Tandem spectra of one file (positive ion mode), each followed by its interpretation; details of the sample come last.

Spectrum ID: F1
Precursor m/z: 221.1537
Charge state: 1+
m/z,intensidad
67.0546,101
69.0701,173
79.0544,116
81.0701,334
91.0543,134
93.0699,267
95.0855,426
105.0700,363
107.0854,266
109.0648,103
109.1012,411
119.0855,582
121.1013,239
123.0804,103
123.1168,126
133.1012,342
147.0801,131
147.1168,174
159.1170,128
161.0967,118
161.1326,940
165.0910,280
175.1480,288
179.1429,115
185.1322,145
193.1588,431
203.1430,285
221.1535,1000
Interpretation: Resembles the [M+H-H2O]+ spectrum of 1-methyl-4-(6-methylhept-5-en-2-yl)-2,3-dioxabicyclo[2.2.2]oct-5-ene (CC(C)=CCCC(C)C12C=CC(C)(CC1)OO2, m/z 219.1743); the precursor differs by +O -CH2. That gives C14H21O2+. Treat the relationship as a lead only. Observed at 6.3 min.

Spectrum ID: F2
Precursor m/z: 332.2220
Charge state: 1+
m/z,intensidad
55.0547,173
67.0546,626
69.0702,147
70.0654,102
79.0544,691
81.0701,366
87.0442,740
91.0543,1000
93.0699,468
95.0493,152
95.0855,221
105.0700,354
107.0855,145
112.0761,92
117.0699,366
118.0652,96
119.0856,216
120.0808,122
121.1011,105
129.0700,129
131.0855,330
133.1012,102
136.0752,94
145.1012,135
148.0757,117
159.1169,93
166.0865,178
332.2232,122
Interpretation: Composition C20H30NO3+; not identified further. Observed at 6.4 min.

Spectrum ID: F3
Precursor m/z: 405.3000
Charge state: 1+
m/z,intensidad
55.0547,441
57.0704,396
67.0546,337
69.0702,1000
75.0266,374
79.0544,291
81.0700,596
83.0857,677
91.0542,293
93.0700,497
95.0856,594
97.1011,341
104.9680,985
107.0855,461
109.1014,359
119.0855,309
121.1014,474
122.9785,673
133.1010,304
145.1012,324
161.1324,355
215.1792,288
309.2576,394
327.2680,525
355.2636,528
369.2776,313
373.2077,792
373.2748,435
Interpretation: Composition C25H41O4+; not identified further. Observed at 6.4 min.
Structure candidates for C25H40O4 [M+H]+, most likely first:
  methyl (3alpha)-3-hydroxy-12-oxocholan-24-oate, COC(=O)CCC(C)C1CCC2C3CCC4CC(O)CCC4(C)C3CC(=O)C12C: 0.07
  CC(CCC(=O)O)C1CCC2C3CCC4CC(OC=O)CCC4(C)C3CCC12C: 0.03
  something else: 0.90

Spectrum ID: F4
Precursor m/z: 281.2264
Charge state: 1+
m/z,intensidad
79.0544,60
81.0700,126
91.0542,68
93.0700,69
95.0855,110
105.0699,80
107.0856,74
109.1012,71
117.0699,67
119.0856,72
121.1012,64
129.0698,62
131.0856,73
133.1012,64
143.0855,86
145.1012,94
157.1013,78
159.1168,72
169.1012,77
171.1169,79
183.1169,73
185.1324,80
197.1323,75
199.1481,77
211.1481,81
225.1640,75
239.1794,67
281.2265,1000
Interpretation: Best ion formula, uncertain: C21H29+. Observed at 6.4 min.

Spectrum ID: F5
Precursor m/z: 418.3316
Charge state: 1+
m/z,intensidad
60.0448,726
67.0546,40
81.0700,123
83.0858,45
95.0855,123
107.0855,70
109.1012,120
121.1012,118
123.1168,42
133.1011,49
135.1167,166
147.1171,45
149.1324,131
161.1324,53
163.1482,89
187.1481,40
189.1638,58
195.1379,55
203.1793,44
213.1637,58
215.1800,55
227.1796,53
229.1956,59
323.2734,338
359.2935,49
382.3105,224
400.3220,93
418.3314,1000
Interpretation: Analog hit: Lithocholyl Ethanolamine | CC(CCC(=O)NCCO)C1CCC2C3CCC4CC(O)CCC4(C)C3CCC12C | [M+H]+ | delta -2.0157 | -H2. Ion C26H44NO3+, neutral C26H43NO3. Probably two fewer hydrogens (one more ring or double bond); the site is not known. Treat the relationship as a lead only. Observed at 6.5 min.

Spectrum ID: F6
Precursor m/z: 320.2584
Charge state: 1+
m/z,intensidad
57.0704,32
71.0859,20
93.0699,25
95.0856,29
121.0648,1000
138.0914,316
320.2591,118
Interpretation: [M+H]+ of C20H33NO2; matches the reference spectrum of C(=O)(CCCCCCCCCCC)NCCc1ccc(O)cc1. Branching and double-bond position are not determined by this spectrum. Observed at 6.6 min.

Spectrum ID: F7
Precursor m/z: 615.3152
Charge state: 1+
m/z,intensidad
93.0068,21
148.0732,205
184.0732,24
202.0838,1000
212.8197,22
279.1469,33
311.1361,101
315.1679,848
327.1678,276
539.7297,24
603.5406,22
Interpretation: C33H44N4NaO6+; most likely C33H44N4O6 as [M+Na]+. No structure assigned. Class: Tetrapyrroles and derivatives. Observed at 6.6 min.
Structure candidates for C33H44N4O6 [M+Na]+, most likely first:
  C=CC1=C(C)C(Cc2[nH]c(CC3=C(CCC(=O)O)C(C)C(=CC4NC(=O)C(C)C4CC)N3)c(CCC(=O)O)c2C)NC1=O: 0.14
  something else: 0.86

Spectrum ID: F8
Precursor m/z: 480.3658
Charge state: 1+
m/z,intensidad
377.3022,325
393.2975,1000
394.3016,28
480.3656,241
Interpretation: Composition C26H51NNaO5+; not identified further. This ion alone may not settle the call. Observed at 6.7 min.

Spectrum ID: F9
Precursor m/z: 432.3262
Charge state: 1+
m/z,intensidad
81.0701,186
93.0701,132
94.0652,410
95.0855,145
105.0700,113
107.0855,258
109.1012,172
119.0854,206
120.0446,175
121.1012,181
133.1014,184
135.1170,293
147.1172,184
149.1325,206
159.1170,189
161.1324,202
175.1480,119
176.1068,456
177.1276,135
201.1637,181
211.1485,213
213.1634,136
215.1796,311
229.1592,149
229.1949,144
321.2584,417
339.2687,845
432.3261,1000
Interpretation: Best ion formula, uncertain: C30H42NO+. This ion alone may not settle the call. Observed at 6.7 min.

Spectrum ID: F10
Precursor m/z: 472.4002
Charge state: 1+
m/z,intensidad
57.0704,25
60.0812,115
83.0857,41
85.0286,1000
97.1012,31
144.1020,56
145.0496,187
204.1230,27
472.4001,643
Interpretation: Lipid: CAR 20:0;O (C27H53NO5, [M+H]+). Observed at 6.9 min.

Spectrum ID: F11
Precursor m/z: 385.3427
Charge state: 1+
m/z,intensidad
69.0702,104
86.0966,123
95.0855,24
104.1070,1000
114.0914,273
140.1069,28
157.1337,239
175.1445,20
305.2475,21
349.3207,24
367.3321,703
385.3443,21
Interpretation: C22H45N2O3+; most likely C22H44N2O3 as [M+H]+. No structure assigned. Class: Carboxylic acids and derivatives. Observed at 6.9 min.

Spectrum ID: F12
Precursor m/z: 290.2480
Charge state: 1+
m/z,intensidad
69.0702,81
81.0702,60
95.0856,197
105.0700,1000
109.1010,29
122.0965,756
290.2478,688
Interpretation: C19H32NO+; most likely C19H31NO as [M+H]+. No structure assigned. Class: Fatty Acyls. Observed at 7.0 min.
Structure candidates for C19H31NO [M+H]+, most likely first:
  N-(2-phenylethyl)undecanamide, CCCCCCCCCCC(=O)NCCc1ccccc1 (in silico): 0.16
  something else: 0.84

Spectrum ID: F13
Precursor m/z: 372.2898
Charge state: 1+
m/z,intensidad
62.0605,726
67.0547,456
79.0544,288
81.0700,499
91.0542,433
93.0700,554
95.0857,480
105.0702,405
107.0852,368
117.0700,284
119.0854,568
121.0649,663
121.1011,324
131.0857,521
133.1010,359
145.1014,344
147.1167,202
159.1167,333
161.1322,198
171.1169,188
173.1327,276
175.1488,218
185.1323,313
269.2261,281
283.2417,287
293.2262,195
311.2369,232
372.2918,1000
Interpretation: [M+H]+ of NAE 22:6, C24H37NO2 (rule-based lipid annotation). Observed at 7.1 min.

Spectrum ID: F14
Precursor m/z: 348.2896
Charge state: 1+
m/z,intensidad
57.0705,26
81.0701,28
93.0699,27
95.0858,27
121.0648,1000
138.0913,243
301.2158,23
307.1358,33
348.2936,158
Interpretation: Level 2: C22H37NO2 | [M+H]+ | CCCCCCCCCCCCCC(=O)NCCc1ccc(O)cc1 Chain isomers are possible. Observed at 7.3 min.

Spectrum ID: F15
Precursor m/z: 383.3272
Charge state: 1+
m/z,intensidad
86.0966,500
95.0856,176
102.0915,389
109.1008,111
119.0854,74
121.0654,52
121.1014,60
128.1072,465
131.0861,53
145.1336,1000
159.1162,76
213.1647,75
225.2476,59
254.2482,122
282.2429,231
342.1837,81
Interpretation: C22H43N2O3+ fits the precursor and fragments; [M+H]+ of C22H42N2O3. Structure not assigned. Observed at 7.5 min.

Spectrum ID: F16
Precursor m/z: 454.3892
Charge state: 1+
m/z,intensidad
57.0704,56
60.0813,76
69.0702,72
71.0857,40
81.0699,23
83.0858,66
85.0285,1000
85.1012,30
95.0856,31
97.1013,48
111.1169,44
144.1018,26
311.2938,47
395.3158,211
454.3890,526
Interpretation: acylcarnitine; CAR 20:1; C27H51NO4; [M+H]+. Observed at 7.5 min.

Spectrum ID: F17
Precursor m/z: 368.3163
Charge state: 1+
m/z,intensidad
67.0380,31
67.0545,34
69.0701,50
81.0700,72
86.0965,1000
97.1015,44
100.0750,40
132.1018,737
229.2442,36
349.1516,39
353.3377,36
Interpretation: Lipid FA 16:1 amide of leucine (C22H41NO3, [M+H]+); chains and positions are not fixed. Observed at 7.7 min.

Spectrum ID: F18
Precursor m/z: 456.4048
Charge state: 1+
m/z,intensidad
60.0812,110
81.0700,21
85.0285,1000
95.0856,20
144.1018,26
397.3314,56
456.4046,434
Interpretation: acylcarnitine; CAR 20:0; C27H53NO4; [M+H]+. Branching and the place of the chain on the backbone are not determined. Observed at 7.8 min.

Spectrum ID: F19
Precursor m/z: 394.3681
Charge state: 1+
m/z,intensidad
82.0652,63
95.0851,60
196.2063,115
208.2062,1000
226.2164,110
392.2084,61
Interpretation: Composition C25H48NO2+; not identified further. Observed at 8.0 min.

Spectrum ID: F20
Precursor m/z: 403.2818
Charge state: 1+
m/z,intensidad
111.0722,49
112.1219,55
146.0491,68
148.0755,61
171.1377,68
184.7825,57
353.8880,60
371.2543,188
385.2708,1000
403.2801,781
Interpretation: Composition C23H40NaO4+; not identified further. This ion alone may not settle the call. Observed at 8.0 min.

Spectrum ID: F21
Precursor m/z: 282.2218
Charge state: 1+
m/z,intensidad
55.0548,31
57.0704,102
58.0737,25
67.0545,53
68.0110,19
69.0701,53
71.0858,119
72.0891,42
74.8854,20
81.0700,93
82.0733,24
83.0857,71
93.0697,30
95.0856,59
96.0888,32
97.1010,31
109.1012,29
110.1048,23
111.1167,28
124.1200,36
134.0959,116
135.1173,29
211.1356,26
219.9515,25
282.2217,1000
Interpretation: Composition C20H28N+; not identified further. Observed at 8.2 min.

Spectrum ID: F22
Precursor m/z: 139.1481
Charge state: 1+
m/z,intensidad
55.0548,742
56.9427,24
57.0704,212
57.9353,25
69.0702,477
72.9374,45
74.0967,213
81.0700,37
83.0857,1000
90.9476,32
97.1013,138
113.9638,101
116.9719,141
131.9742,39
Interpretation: Composition C10H19+; not identified further. Observed at 8.4 min.
Structure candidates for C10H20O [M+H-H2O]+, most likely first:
  2,7-dimethyloct-6-en-2-ol, CC(C)=CCCCC(C)(C)O: 0.09
  Menthol(-), CC1CCC(C(C)C)C(O)C1: 0.09
  Dihydromyrcenol, C=CC(C)CCCC(C)(C)O: 0.04
  2-methylnon-6-en-2-ol, CCC=CCCCC(C)(C)O: 0.04
  something else: 0.74

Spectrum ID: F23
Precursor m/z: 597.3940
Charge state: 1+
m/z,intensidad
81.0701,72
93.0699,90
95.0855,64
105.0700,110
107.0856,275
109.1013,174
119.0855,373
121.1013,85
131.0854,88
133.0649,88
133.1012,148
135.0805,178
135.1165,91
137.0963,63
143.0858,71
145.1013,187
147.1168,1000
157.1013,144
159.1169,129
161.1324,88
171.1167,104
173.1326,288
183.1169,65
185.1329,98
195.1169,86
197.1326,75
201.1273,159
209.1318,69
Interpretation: Composition C40H53O4+; not identified further. Class: Prenol lipids. Observed at 8.6 min.

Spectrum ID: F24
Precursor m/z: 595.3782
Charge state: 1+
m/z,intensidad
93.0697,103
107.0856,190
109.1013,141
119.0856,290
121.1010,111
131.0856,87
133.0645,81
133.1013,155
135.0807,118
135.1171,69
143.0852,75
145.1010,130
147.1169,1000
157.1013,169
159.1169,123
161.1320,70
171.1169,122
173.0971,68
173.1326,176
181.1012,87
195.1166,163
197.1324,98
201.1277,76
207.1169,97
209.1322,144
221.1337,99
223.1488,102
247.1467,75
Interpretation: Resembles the [M+H]+ spectrum of Astaxanthin (CC(C=CC=C(C)C=CC1C(C)C(=O)C(=O)CC1(C)C)=CC=CC=C(C)C=CC=C(C)C=CC1C(C)C(=O)C(=O)CC1(C)C, m/z 597.3938); the precursor differs by -H2. That gives C40H50O4 ([M+H]+). Probably two fewer hydrogens (one more ring or double bond); the site is not known. The link is tentative. Observed at 8.6 min.

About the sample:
Source given for the study: environmental samples
Instrument: Q Exactive
This injection: method: C18 reversed-phase, positive mode, Q Exactive DDA
Project: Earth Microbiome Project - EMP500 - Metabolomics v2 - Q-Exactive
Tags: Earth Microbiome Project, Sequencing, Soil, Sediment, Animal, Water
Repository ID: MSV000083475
